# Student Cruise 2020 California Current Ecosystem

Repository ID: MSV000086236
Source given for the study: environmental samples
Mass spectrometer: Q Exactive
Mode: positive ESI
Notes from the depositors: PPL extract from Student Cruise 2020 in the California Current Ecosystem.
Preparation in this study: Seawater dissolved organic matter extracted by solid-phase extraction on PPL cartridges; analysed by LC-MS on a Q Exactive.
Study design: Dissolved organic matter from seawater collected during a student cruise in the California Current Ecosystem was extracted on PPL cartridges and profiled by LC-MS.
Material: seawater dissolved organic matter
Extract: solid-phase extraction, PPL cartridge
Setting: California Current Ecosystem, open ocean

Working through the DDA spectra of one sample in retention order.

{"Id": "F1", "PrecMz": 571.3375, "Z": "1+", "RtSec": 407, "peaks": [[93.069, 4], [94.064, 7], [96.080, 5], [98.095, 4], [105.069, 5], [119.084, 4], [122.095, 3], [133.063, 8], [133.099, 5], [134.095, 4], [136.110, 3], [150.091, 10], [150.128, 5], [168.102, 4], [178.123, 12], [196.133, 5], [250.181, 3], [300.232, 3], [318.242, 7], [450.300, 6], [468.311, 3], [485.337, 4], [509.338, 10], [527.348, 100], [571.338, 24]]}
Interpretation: Ion C32H47N2O7+, likely [M+H]+ of C32H46N2O7; structure open.
Peak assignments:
  150.091 C9H12NO+
  150.128 C10H16N+
  178.123 C11H16NO+
  196.133 C11H18NO2+
  485.337 C29H45N2O4+ (loss of C3H2O3)
  509.338 C31H45N2O4+ (loss of CH2O3)
  527.348 C31H47N2O5+ (loss of CO2)
  571.338 C32H47N2O7+ (precursor)

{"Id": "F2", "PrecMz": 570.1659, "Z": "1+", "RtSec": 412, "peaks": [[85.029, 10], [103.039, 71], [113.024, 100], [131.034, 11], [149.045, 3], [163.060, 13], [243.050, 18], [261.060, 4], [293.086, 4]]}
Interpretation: Ion C21H32NO17+, likely [M+NH4]+ of C21H28O17; structure open.
Peak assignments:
  85.029 C4H5O2+
  103.039 C4H7O3+
  113.024 C5H5O3+
  131.034 C5H7O4+
  163.060 C6H11O5+
  243.050 C10H11O7+

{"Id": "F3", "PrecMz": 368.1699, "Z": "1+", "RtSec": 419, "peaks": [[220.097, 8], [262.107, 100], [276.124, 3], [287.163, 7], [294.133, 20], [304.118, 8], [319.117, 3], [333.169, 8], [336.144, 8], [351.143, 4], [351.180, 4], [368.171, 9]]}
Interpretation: The ion is C18H26NO7+.
Peak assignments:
  220.097 C12H14NO3+
  262.107 C14H16NO4+
  304.118 C16H18NO5+ (loss of C2H8O2)
  336.144 C17H22NO6+ (loss of CH4O)
  368.171 C18H26NO7+ (precursor)

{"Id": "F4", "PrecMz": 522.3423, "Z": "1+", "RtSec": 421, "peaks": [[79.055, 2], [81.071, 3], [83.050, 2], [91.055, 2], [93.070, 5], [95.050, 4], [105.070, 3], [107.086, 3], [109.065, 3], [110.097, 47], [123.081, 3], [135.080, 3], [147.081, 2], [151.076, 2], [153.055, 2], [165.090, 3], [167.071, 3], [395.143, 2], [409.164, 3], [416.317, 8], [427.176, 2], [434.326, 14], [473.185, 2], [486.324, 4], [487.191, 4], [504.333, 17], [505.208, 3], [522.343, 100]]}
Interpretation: The ion is C29H48NO7+.
Peak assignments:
  79.055 C6H7+
  81.071 C6H9+
  83.050 C5H7O+
  91.055 C7H7+
  93.070 C7H9+
  95.050 C6H7O+
  105.070 C8H9+
  107.086 C8H11+
  109.065 C7H9O+
  110.097 C7H12N+
  123.081 C8H11O+
  135.080 C9H11O+
  147.081 C10H11O+
  151.076 C9H11O2+
  153.055 C8H9O3+
  167.071 C9H11O3+
  416.317 C26H42NO3+
  486.324 C29H44NO5+ (loss of 2 H2O)
  504.333 C29H46NO6+ (loss of H2O)
  522.343 C29H48NO7+ (precursor)

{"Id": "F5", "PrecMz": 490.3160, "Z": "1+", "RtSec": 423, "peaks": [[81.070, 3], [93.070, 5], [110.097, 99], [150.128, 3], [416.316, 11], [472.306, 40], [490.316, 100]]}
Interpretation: The ion is C28H44NO6+.
Peak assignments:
  93.070 C7H9+
  110.097 C7H12N+
  490.316 C28H44NO6+ (precursor)
Ranked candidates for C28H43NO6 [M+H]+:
  Borrelidin, CC1CC(C)CC(C)C(O)C(C#N)=CC=CCC(C2CCCC2C(=O)O)OC(=O)CC(O)C(C)C1 14%
  something else 86%

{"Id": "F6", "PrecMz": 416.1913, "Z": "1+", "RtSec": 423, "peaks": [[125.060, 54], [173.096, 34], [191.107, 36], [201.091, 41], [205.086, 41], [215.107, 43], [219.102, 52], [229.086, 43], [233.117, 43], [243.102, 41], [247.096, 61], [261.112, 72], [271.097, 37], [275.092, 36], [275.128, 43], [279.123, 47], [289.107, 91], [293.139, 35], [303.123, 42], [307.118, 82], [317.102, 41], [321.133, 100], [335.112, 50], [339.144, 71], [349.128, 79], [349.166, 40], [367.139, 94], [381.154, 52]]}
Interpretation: Ion C19H30NO9+, likely [M+NH4]+ of C19H26O9; structure open.
Peak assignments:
  125.060 C7H9O2+
  173.096 C12H13O+
  191.107 C12H15O2+
  201.091 C13H13O2+
  205.086 C12H13O3+
  215.107 C14H15O2+
  219.102 C13H15O3+
  271.097 C16H15O4+
  275.128 C16H19O4+
  279.123 C15H19O5+
  289.107 C16H17O5+
  293.139 C16H21O5+
  303.123 C17H19O5+
  307.118 C16H19O6+
  321.133 C17H21O6+ (loss of C2H9NO3)
  339.144 C17H23O7+ (loss of C2H7NO2)
  367.139 C18H23O8+ (loss of CH7NO)

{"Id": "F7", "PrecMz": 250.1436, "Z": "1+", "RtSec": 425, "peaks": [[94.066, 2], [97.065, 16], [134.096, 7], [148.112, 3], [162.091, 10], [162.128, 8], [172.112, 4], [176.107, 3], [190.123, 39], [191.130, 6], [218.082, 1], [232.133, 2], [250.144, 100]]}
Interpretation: The ion is C14H20NO3+.
Peak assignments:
  94.066 C6H8N+
  97.065 C6H9O+
  134.096 C9H12N+
  148.112 C10H14N+
  162.091 C10H12NO+ (loss of C4H8O2)
  162.128 C11H16N+ (loss of C3H4O3)
  172.112 C12H14N+ (loss of C2H6O3)
  176.107 C11H14NO+ (loss of C3H6O2)
  190.123 C12H16NO+ (loss of C2H4O2)
  191.130 C12H17NO+•
  250.144 C14H20NO3+ (precursor)

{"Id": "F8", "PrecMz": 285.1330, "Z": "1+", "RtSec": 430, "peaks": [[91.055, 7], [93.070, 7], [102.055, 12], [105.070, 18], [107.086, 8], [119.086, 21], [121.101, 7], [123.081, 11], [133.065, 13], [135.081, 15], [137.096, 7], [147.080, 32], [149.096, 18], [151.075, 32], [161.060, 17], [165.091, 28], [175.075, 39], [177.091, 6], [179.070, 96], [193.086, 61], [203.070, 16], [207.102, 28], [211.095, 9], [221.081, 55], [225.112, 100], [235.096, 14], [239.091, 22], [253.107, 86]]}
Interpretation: Ion C14H21O6+, likely [M+H]+ of C14H20O6; structure open.
Peak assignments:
  91.055 C7H7+
  93.070 C7H9+
  105.070 C8H9+
  107.086 C8H11+
  119.086 C9H11+
  121.101 C9H13+
  123.081 C8H11O+
  133.065 C9H9O+
  135.081 C9H11O+
  137.096 C9H13O+
  147.080 C10H11O+
  149.096 C10H13O+
  151.075 C9H11O2+
  165.091 C10H13O2+
  175.075 C11H11O2+
  177.091 C11H13O2+
  179.070 C10H11O3+
  193.086 C11H13O3+ (loss of C3H8O3)
  203.070 C12H11O3+ (loss of C2H10O3)
  207.102 C12H15O3+ (loss of C2H6O3)
  221.081 C12H13O4+ (loss of C2H8O2)
  225.112 C12H17O4+ (loss of C2H4O2)
  235.096 C13H15O4+ (loss of CH6O2)
  239.091 C12H15O5+ (loss of C2H6O)

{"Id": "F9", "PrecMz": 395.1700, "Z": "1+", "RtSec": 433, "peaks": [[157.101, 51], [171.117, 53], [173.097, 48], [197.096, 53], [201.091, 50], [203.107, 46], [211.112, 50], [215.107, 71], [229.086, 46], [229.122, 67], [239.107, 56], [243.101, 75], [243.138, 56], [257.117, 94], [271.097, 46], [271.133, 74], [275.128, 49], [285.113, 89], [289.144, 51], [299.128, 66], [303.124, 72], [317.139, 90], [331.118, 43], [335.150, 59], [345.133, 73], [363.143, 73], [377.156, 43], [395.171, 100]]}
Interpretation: The ion is C20H27O8+.
Peak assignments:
  157.101 C12H13+
  171.117 C13H15+
  173.097 C12H13O+
  197.096 C14H13O+
  201.091 C13H13O2+
  203.107 C13H15O2+
  211.112 C15H15O+
  215.107 C14H15O2+
  229.086 C14H13O3+
  229.122 C15H17O2+
  243.138 C16H19O2+
  257.117 C16H17O3+
  271.133 C17H19O3+
  275.128 C16H19O4+
  285.113 C17H17O4+
  289.144 C17H21O4+
  299.128 C18H19O4+ (loss of C2H8O4)
  303.124 C17H19O5+ (loss of C3H8O3)
  317.139 C18H21O5+ (loss of C2H6O3)
  331.118 C18H19O6+ (loss of C2H8O2)
  335.150 C18H23O6+ (loss of C2H4O2)
  345.133 C19H21O6+ (loss of CH6O2)
  395.171 C20H27O8+ (precursor)

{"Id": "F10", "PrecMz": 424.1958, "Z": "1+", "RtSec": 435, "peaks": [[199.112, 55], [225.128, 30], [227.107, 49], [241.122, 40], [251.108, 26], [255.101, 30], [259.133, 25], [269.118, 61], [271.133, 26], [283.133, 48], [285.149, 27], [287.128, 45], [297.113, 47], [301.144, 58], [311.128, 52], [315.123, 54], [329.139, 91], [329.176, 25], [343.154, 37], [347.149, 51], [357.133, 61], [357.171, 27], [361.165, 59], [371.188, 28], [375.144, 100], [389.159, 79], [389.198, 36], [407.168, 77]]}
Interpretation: Ion C21H30NO8+, likely [M+NH4]+ of C21H26O8; structure open.
Peak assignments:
  199.112 C14H15O+
  225.128 C16H17O+
  227.107 C15H15O2+
  241.122 C16H17O2+
  259.133 C16H19O3+
  271.133 C17H19O3+
  283.133 C18H19O3+
  285.149 C18H21O3+
  287.128 C17H19O4+
  297.113 C18H17O4+
  301.144 C18H21O4+
  311.128 C19H19O4+
  315.123 C18H19O5+
  329.139 C19H21O5+ (loss of C2H9NO3)
  329.176 C20H25O4+ (loss of CH5NO4)
  343.154 C20H23O5+ (loss of CH7NO3)
  347.149 C19H23O6+ (loss of C2H7NO2)
  361.165 C20H25O6+ (loss of CH5NO2)
  375.144 C20H23O7+ (loss of CH7NO)

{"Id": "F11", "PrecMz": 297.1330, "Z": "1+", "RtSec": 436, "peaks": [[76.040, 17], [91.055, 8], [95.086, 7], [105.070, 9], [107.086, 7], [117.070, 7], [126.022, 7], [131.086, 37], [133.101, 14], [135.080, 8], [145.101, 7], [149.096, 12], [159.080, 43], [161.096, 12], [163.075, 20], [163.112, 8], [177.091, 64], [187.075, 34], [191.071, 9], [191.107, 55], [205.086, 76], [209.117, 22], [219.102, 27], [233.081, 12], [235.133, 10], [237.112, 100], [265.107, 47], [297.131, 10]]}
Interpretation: Ion C15H21O6+, likely [M+H]+ of C15H20O6; structure open.
Peak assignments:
  91.055 C7H7+
  95.086 C7H11+
  105.070 C8H9+
  107.086 C8H11+
  117.070 C9H9+
  131.086 C10H11+
  133.101 C10H13+
  135.080 C9H11O+
  145.101 C11H13+
  149.096 C10H13O+
  159.080 C11H11O+
  161.096 C11H13O+
  163.075 C10H11O2+
  163.112 C11H15O+
  177.091 C11H13O2+
  187.075 C12H11O2+
  191.071 C11H11O3+
  191.107 C12H15O2+
  205.086 C12H13O3+ (loss of C3H8O3)
  209.117 C12H17O3+ (loss of C3H4O3)
  219.102 C13H15O3+ (loss of C2H6O3)
  233.081 C13H13O4+ (loss of C2H8O2)
  235.133 C14H19O3+ (loss of CH2O3)
  237.112 C13H17O4+ (loss of C2H4O2)
  265.107 C14H17O5+ (loss of CH4O)
  297.131 C15H21O6+ (precursor)

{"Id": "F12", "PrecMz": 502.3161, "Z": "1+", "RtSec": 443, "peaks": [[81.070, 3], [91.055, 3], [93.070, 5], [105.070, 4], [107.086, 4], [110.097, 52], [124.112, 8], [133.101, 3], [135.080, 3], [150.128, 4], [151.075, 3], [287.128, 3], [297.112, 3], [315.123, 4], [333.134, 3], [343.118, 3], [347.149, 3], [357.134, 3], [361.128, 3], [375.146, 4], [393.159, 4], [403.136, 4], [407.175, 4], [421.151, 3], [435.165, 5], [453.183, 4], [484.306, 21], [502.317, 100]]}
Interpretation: The ion is C29H44NO6+.
Peak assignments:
  81.070 C6H9+
  91.055 C7H7+
  93.070 C7H9+
  105.070 C8H9+
  107.086 C8H11+
  110.097 C7H12N+
  124.112 C8H14N+
  133.101 C10H13+
  135.080 C9H11O+
  150.128 C10H16N+
  151.075 C9H11O2+
  287.128 C17H19O4+
  315.123 C18H19O5+
  333.134 C18H21O6+
  347.149 C19H23O6+
  502.317 C29H44NO6+ (precursor)
